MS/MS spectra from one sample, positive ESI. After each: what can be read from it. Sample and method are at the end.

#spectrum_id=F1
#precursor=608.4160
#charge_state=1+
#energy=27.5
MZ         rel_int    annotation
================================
67.055     999        C5H7+
81.071     901        C6H9+
79.055     899        C6H7+
93.071     862        C7H9+
91.055     797        C7H7+
105.070    639        C8H9+
95.086     490        C7H11+
475.307    477        C28H43O6+
81.034     438        C5H5O+
119.086    383        C9H11+
55.055     380        C4H7+
107.086    368        C8H11+
69.071     361        C5H9+
133.102    340        C10H13+
Annotation: C34H58NO8+; most likely C34H54O8 as [M+NH4]+. No structure assigned. (p = 0.94).

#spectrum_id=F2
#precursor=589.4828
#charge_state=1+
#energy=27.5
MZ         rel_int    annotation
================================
313.274    999        C19H37O3+
259.206    876        C18H27O+
105.070    567        C8H9+
333.243    533        C21H33O3+
57.071     483        C4H9+
91.055     470        C7H7+
95.086     468        C7H11+
81.071     462        C6H9+
67.055     454        C5H7+
119.086    454        C9H11+
147.117    403        C11H15+
241.195    399        C18H25+
93.071     381        C7H9+
133.101    379        C10H13+
Annotation: C37H65O5+; most likely C37H64O5 as [M+H]+. No structure assigned. Likely class: Glycerolipids. (p = 0.92).

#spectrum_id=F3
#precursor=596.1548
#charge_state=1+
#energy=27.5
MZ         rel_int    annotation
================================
329.080    999        C13H17N2O6S+
130.050    771        C5H8NO3+
139.039    627        C7H7O3+
458.123    508        C18H24N3O9S+
183.011    437        C8H7O3S+
84.045     297        C4H6NO+
155.016    257        C7H7O2S+
112.040    204        C5H6NO2+
179.016    202        C9H7O2S+
163.039    198        C9H7O3+
55.019     181        C3H3O+
127.022    180        C6H7OS+
303.032    166        C15H11O5S+
209.027    160        C10H9O3S+
Annotation: C25H30N3O12S+; most likely C25H29N3O12S as [M+H]+. No structure assigned. (p = 0.99).
Candidates for C25H29N3O12S [M+H]+, with the chance of each: 6% NC(CCC(=O)NC(CSc1cc(C2Oc3cc(O)cc(O)c3CC2O)cc(O)c1O)C(=O)NCC(=O)O)C(=O)O (in silico); 5% NC(CCC(=O)NC(CSc1c(C2Oc3cc(O)cc(O)c3CC2O)ccc(O)c1O)C(=O)NCC(=O)O)C(=O)O (in silico); 89% none of these

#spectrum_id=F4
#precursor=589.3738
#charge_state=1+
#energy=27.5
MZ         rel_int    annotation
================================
67.055     999        C5H7+
91.055     999        C7H7+
79.055     896        C6H7+
93.071     864        C7H9+
105.070    833        C8H9+
81.071     809        C6H9+
291.196    761        C18H27O3+
133.101    556        C10H13+
107.086    456        C8H11+
281.175    456        C16H25O4+
571.363    452        C34H51O7+ (loss of H2O)
273.185    444        C18H25O2+
95.086     424        C7H11+
55.055     388        C4H7+
Annotation: Composition C34H53O8+; not identified further. (p = 0.95).

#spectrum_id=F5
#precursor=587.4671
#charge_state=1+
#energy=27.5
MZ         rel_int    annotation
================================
587.467    999        C37H63O5+ (precursor)
275.201    708        C18H27O2+
145.101    679        C11H13+
81.071     577        C6H9+
67.055     554        C5H7+
95.086     530        C7H11+
57.071     504        C4H9+
257.190    492        C18H25O+
105.070    490        C8H9+
91.055     487        C7H7+
69.071     370        C5H9+
71.086     368        C5H11+
313.274    352        C19H37O3+
79.055     348        C6H7+
Annotation: Composition C37H63O5+; not identified further. (p = 0.95).

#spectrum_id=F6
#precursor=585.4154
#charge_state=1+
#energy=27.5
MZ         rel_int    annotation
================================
567.405    999        C36H55O5+ (loss of H2O)
81.071     465        C6H9+
585.416    460        C36H57O6+ (precursor)
67.055     438        C5H7+
93.070     410        C7H9+
105.070    354        C8H9+
91.055     350        C7H7+
79.055     337        C6H7+
95.086     295        C7H11+
131.086    278        C10H11+
145.101    270        C11H13+
493.369    251        C33H49O3+ (loss of C3H8O3)
475.358    240        C33H47O2+
143.086    226        C11H11+
Annotation: Composition C36H57O6+; not identified further. (p = 0.94).

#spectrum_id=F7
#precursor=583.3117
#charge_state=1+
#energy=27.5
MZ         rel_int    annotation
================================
81.034     999        C5H5O+
67.055     996        C5H7+
583.310    642        C30H47O11+ (precursor)
109.102    585        C8H13+
211.133    457        C12H19O3+
81.071     436        C6H9+
91.055     354        C7H7+
55.055     289        C4H7+
79.055     276        C6H7+
193.123    266        C12H17O2+
83.086     243        C6H11+
95.050     233        C6H7O+
93.071     224        C7H9+
83.050     223        C5H7O+
Annotation: Composition C30H47O11+; not identified further. (p = 0.99).

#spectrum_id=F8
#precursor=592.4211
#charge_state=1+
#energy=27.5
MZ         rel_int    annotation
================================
79.055     999        C6H7+
93.071     875        C7H9+
81.071     851        C6H9+
91.055     723        C7H7+
67.055     651        C5H7+
105.070    581        C8H9+
119.086    467        C9H11+
95.086     461        C7H11+
147.117    396        C11H15+
55.055     373        C4H7+
281.176    353        C16H25O4+
107.086    337        C8H11+
133.102    318        C10H13+
129.070    304        C10H9+
Annotation: C34H58NO7+; most likely C34H54O7 as [M+NH4]+. No structure assigned. (p = 0.97).

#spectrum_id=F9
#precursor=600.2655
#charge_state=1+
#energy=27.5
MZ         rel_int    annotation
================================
249.112    999        C14H17O4+
159.081    115        C11H11O+
187.076    87         C12H11O2+
131.086    62         C10H11+
129.070    57         C10H9+
204.078    51
189.091    38
161.096    33
157.065    30
144.057    29
231.102    26
171.081    24
85.029     21
91.055     20
Annotation: C28H42NO13+; most likely C28H38O13 as [M+NH4]+. No structure assigned. (p = 1.00).
Candidates for C28H38O13 [M+NH4]+, with the chance of each: 26% Lyoniresinol 9'-glucoside, COc1cc(C2c3c(cc(OC)c(O)c3OC)CC(CO)C2COC2OC(CO)C(O)C(O)C2O)cc(OC)c1O; 7% Lyoniresinol 9-glucoside, COc1cc(C2c3c(cc(OC)c(O)c3OC)CC(COC3OC(CO)C(O)C(O)C3O)C2CO)cc(OC)c1O; 67% none of these

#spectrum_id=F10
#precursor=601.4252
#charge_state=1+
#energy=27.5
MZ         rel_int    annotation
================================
105.070    999        C8H9+
119.086    832        C9H11+
93.071     824        C7H9+
121.101    795        C9H13+
145.101    757        C11H13+
107.086    747        C8H11+
133.101    648        C10H13+
91.055     646        C7H7+
157.101    588        C12H13+
167.107    555        C10H15O2+
81.071     518        C6H9+
95.086     457        C7H11+
67.055     452        C5H7+
131.086    438        C10H11+
Annotation: Composition C40H57O4+; not identified further. Likely class: Prenol lipids. (p = 0.99).

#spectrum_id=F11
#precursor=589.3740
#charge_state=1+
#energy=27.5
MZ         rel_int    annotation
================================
291.196    999        C18H27O3+
571.363    805        C34H51O7+ (loss of H2O)
79.055     704        C6H7+
81.071     612        C6H9+
93.071     607        C7H9+
67.055     604        C5H7+
91.055     544        C7H7+
105.070    446        C8H9+
281.175    408        C16H25O4+
95.086     369        C7H11+
119.086    327        C9H11+
55.055     318        C4H7+
69.071     299        C5H9+
95.050     274        C6H7O+
Annotation: Composition C34H53O8+; not identified further. (p = 0.95).

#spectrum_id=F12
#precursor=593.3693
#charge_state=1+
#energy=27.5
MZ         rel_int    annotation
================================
81.071     999        C6H9+
67.055     994        C5H7+
91.055     888        C7H7+
79.055     787        C6H7+
105.070    783        C8H9+
93.071     681        C7H9+
291.196    654        C18H27O3+
119.086    534        C9H11+
109.065    486        C7H9O+
95.050     483        C6H7O+
107.086    480        C8H11+
147.117    452        C11H15+
95.086     426        C7H11+
55.055     418        C4H7+
Annotation: Composition C33H53O9+; not identified further. (p = 0.93).

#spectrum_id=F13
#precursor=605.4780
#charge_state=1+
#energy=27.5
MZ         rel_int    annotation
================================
275.201    999        C18H27O2+
313.274    711        C19H37O3+
349.238    515        C21H33O4+
67.055     482        C5H7+
81.071     441        C6H9+
91.055     424        C7H7+
79.055     414        C6H7+
149.096    412        C10H13O+
587.466    407        C37H63O5+ (loss of H2O)
107.086    392        C8H11+
95.086     390        C7H11+
105.070    381        C8H9+
57.071     369        C4H9+
93.070     308        C7H9+
Annotation: Composition C37H65O6+; not identified further. (p = 0.94).

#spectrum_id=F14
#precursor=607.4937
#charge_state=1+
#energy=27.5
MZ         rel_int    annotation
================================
81.071     999        C6H9+
67.055     948        C5H7+
71.086     783        C5H11+
95.086     733        C7H11+
57.071     708        C4H9+
277.216    667        C18H29O2+
93.070     659        C7H9+
589.482    655        C37H65O5+ (loss of H2O)
179.143    639        C12H19O+
313.274    629        C19H37O3+
507.405    555        C31H55O5+
79.055     518        C6H7+
83.086     394        C6H11+
69.071     376        C5H9+
Annotation: Ion formula probably C37H67O6+.

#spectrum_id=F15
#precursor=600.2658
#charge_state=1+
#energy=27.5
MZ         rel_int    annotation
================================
249.112    999        C14H17O4+
159.081    95         C11H11O+
187.076    80         C12H11O2+
131.086    53         C10H11+
129.070    45         C10H9+
204.078    45
189.091    43         C12H13O2+
231.102    29
161.096    27
267.123    27
171.081    26
157.065    22
170.073    21
85.029     18
Annotation: C28H42NO13+; most likely C28H38O13 as [M+NH4]+. No structure assigned. Likely class: Lignan glycosides. (p = 1.00).
Candidates for C28H38O13 [M+NH4]+, with the chance of each: 26% Lyoniresinol 9'-glucoside, COc1cc(C2c3c(cc(OC)c(O)c3OC)CC(CO)C2COC2OC(CO)C(O)C(O)C2O)cc(OC)c1O; 7% Lyoniresinol 9-glucoside, COc1cc(C2c3c(cc(OC)c(O)c3OC)CC(COC3OC(CO)C(O)C(O)C3O)C2CO)cc(OC)c1O; 67% none of these

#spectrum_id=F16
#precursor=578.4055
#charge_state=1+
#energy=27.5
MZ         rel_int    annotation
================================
335.258    999        C21H35O3+
227.128    641        C12H19O4+
543.368    468        C33H51O6+ (loss of H2O + NH3)
95.086     445        C7H11+
67.055     431        C5H7+
81.071     387        C6H9+
93.070     377        C7H9+
79.055     346        C6H7+
283.154    332        C15H23O5+
163.112    322        C11H15O+
107.086    281        C8H11+
135.117    279        C10H15+
145.102    160        C11H13+
121.101    154        C9H13+
Annotation: C33H56NO7+; most likely C33H52O7 as [M+NH4]+. No structure assigned. (p = 0.98).

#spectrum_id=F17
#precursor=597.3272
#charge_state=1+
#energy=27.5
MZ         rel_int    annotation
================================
67.055     999        C5H7+
435.274    636        C25H39O6+
109.102    610        C8H13+
93.071     515        C7H9+
79.055     497        C6H7+
91.055     448        C7H7+
281.175    435        C16H25O4+
579.316    425        C31H47O10+ (loss of H2O)
81.071     408        C6H9+
81.034     402        C5H5O+
83.050     352        C5H7O+
55.055     328        C4H7+
105.070    281        C8H9+
119.086    263        C9H11+
Annotation: Composition C31H49O11+; not identified further. (p = 0.91).

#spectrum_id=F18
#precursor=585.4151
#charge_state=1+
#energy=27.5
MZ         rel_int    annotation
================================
567.405    999        C36H55O5+ (loss of H2O)
585.417    472        C36H57O6+ (precursor)
67.055     447        C5H7+
81.071     431        C6H9+
93.070     403        C7H9+
79.055     386        C6H7+
91.055     361        C7H7+
105.070    352        C8H9+
95.086     318        C7H11+
131.086    306        C10H11+
119.086    299        C9H11+
493.369    278        C33H49O3+ (loss of C3H8O3)
143.086    277        C11H11+
145.101    258        C11H13+
Annotation: Composition C36H57O6+; not identified further. (p = 0.94).

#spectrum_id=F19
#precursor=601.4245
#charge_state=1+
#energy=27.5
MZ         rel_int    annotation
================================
105.070    999        C8H9+
119.086    889        C9H11+
93.070     810        C7H9+
121.102    748        C9H13+
107.086    707        C8H11+
145.101    671        C11H13+
91.055     617        C7H7+
133.101    555        C10H13+
157.101    512        C12H13+
167.107    478        C10H15O2+
81.071     458        C6H9+
131.086    440        C10H11+
143.086    428        C11H11+
95.086     412        C7H11+
Annotation: Composition C40H57O4+; not identified further. Likely class: Prenol lipids. (p = 0.99).

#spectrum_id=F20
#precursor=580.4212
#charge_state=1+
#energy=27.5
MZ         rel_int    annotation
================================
67.055     999        C5H7+
95.086     957        C7H11+
81.071     950        C6H9+
337.274    840        C21H37O3+
227.128    730        C12H19O4+
545.385    657        C33H53O6+ (loss of H2O + NH3)
93.071     586        C7H9+
283.154    557        C15H23O5+
79.055     504        C6H7+
163.112    488        C11H15O+
135.117    460        C10H15+
300.290    449        C18H38NO2+
69.071     433        C5H9+
107.086    433        C8H11+
Annotation: Composition C33H58NO7+; not identified further. (p = 0.99).

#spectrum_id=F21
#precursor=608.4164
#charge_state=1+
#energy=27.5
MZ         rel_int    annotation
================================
81.071     999        C6H9+
67.055     971        C5H7+
79.055     930        C6H7+
93.070     855        C7H9+
91.055     846        C7H7+
105.070    589        C8H9+
475.305    559        C28H43O6+
69.071     451        C5H9+
119.086    425        C9H11+
95.086     403        C7H11+
107.086    400        C8H11+
81.034     381        C5H5O+
281.175    342        C16H25O4+
55.055     331        C4H7+
Annotation: C34H58NO8+; most likely C34H54O8 as [M+NH4]+. No structure assigned. (p = 0.94).

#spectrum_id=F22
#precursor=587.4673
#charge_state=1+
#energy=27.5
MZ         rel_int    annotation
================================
587.467    999        C37H63O5+ (precursor)
275.201    810        C18H27O2+
81.071     673        C6H9+
105.070    608        C8H9+
67.055     587        C5H7+
95.086     560        C7H11+
91.055     542        C7H7+
57.071     461        C4H9+
79.055     414        C6H7+
69.071     388        C5H9+
133.101    373        C10H13+
119.086    343        C9H11+
93.070     333        C7H9+
145.101    306        C11H13+
Annotation: Composition C37H63O5+; not identified further. (p = 0.95).

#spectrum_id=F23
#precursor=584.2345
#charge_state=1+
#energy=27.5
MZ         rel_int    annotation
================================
97.029     999        C5H5O2+
151.039    246        C8H7O3+
247.060    197        C13H11O5+
265.071    151        C13H13O6+
540.272    110
162.022    106
116.017    99
181.050    93         C9H9O4+
81.071     76         C6H9+
389.138    48         C24H21O5+
283.081    46         C13H15O7+
144.012    44
108.081    43
291.065    41         C18H11O4+
Annotation: C27H38NO13+; most likely C27H34O13 as [M+NH4]+. No structure assigned. (p = 0.94).
Candidates for C27H34O13 [M+NH4]+, with the chance of each: 11% COc1cc(C(=O)OCC2(O)COC(OC3C(OCCc4ccccc4)OC(CO)C(O)C3O)C2O)ccc1O (in silico); 4% COc1cc(C(=O)OCC2(O)COC(OCC3OC(OCCc4ccccc4)C(O)C(O)C3O)C2O)ccc1O (in silico); 85% none of these

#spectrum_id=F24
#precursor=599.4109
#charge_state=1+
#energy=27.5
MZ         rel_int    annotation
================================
167.107    999        C10H15O2+
599.409    887        C40H55O4+ (precursor)
121.101    777        C9H13+
93.071     724        C7H9+
105.071    668        C8H9+
119.086    570        C9H11+
67.055     546        C5H7+
81.071     511        C6H9+
91.055     504        C7H7+
233.153    458        C15H21O2+
107.086    441        C8H11+
145.101    409        C11H13+
79.055     405        C6H7+
95.086     389        C7H11+
Annotation: Composition C40H55O4+; not identified further. Likely class: Prenol lipids. (p = 0.94).

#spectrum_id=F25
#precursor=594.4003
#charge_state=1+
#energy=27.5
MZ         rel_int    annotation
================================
81.071     999        C6H9+
227.128    991        C12H19O4+
67.055     963        C5H7+
93.070     941        C7H9+
79.055     808        C6H7+
333.243    781        C21H33O3+
95.086     728        C7H11+
91.055     725        C7H7+
107.086    661        C8H11+
105.070    620        C8H9+
135.117    505        C10H15+
119.086    500        C9H11+
259.206    491        C18H27O+
163.112    418        C11H15O+
Annotation: Composition C33H56NO8+; not identified further. (p = 0.99).

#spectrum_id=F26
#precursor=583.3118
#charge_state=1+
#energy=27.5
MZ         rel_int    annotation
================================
67.055     999        C5H7+
81.034     877        C5H5O+
583.313    774        C30H47O11+ (precursor)
109.102    626        C8H13+
211.133    519        C12H19O3+
81.071     394        C6H9+
193.123    288        C12H17O2+
91.055     275        C7H7+
55.055     247        C4H7+
79.055     233        C6H7+
95.050     225        C6H7O+
69.034     215        C4H5O+
83.086     208        C6H11+
83.050     204        C5H7O+
Annotation: Composition C30H47O11+; not identified further. (p = 0.99).

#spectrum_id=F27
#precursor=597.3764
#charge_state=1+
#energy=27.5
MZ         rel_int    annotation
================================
597.376    999        C34H54NaO7+ (precursor)
373.236    46         C21H34NaO4+
247.130    44         C13H20NaO3+
303.157    40         C16H24NaO4+
93.071     39         C7H9+
79.055     37         C6H7+
67.055     35         C5H7+
81.071     35         C6H9+
317.209    33         C18H30NaO3+
105.070    31         C8H9+
95.086     28         C7H11+
91.055     26         C7H7+
107.086    20         C8H11+
133.101    19         C10H13+
Annotation: C34H54NaO7+; most likely C34H54O7 as [M+Na]+. No structure assigned. (p = 0.93).

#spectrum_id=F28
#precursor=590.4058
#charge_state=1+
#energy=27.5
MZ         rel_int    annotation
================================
555.369    999        C34H51O6+ (loss of H2O + NH3)
81.071     820        C6H9+
105.070    809        C8H9+
67.055     731        C5H7+
91.055     711        C7H7+
275.201    709        C18H27O2+
79.055     675        C6H7+
93.070     638        C7H9+
95.086     556        C7H11+
281.175    506        C16H25O4+
133.102    418        C10H13+
119.086    415        C9H11+
69.071     352        C5H9+
97.065     345        C6H9O+
Annotation: C34H56NO7+; most likely C34H52O7 as [M+NH4]+. No structure assigned. (p = 0.98).

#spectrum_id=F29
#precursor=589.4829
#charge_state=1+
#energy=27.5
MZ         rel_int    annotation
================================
313.274    999        C19H37O3+
259.206    903        C18H27O+
105.070    622        C8H9+
91.055     620        C7H7+
119.086    595        C9H11+
81.071     566        C6H9+
57.071     560        C4H9+
95.086     542        C7H11+
333.242    539        C21H33O3+
67.055     519        C5H7+
133.101    490        C10H13+
147.117    490        C11H15+
93.071     437        C7H9+
71.086     417        C5H11+
Annotation: C37H65O5+; most likely C37H64O5 as [M+H]+. No structure assigned. Likely class: Glycerolipids. (p = 0.91).

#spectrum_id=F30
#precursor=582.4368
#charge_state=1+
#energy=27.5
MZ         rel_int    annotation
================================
339.290    999        C21H39O3+
227.128    651        C12H19O4+
547.400    501        C33H55O6+ (loss of H2O + NH3)
283.154    466        C15H23O5+
95.086     458        C7H11+
135.117    450        C10H15+
163.112    445        C11H15O+
93.071     396        C7H9+
69.071     374        C5H9+
81.071     353        C6H9+
107.086    349        C8H11+
67.055     300        C5H7+
55.055     299        C4H7+
83.086     274        C6H11+
Annotation: Composition C33H60NO7+; not identified further. Likely class: Glycerolipids. (p = 0.98).

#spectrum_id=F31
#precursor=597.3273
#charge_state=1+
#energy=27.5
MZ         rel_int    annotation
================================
67.055     999        C5H7+
81.071     675        C6H9+
79.055     646        C6H7+
93.070     601        C7H9+
435.275    580        C25H39O6+
109.102    561        C8H13+
91.055     471        C7H7+
105.070    443        C8H9+
579.313    420
83.050     391        C5H7O+
81.034     380        C5H5O+
95.086     380        C7H11+
55.055     355        C4H7+
107.086    316        C8H11+
Annotation: Composition C31H49O11+; not identified further. (p = 0.91).

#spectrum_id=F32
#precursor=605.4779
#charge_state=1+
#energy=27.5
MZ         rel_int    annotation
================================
275.201    999        C18H27O2+
313.274    736        C19H37O3+
81.071     626        C6H9+
57.071     554        C4H9+
67.055     538        C5H7+
95.086     538        C7H11+
79.055     533        C6H7+
587.467    449        C37H63O5+ (loss of H2O)
91.055     440        C7H7+
105.070    434        C8H9+
605.479    430        C37H65O6+ (precursor)
149.096    422        C10H13O+
93.071     415        C7H9+
349.238    400        C21H33O4+
Annotation: Composition C37H65O6+; not identified further. (p = 0.94).

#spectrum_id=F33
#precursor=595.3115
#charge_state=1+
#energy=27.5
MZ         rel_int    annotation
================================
81.034     999        C5H5O+
79.055     762        C6H7+
93.070     599        C7H9+
67.055     545        C5H7+
91.055     477        C7H7+
55.055     433        C4H7+
227.128    425        C12H19O4+
81.071     410        C6H9+
97.102     383        C7H13+
105.070    375        C8H9+
125.096    316        C8H13O+
147.117    314        C11H15+
109.029    311        C6H5O2+
127.039    310        C6H7O3+
Annotation: Composition C31H47O11+; not identified further. (p = 0.99).

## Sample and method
Organism listed for the study: Saraca dives
Instrument: Q Exactive
Dataset: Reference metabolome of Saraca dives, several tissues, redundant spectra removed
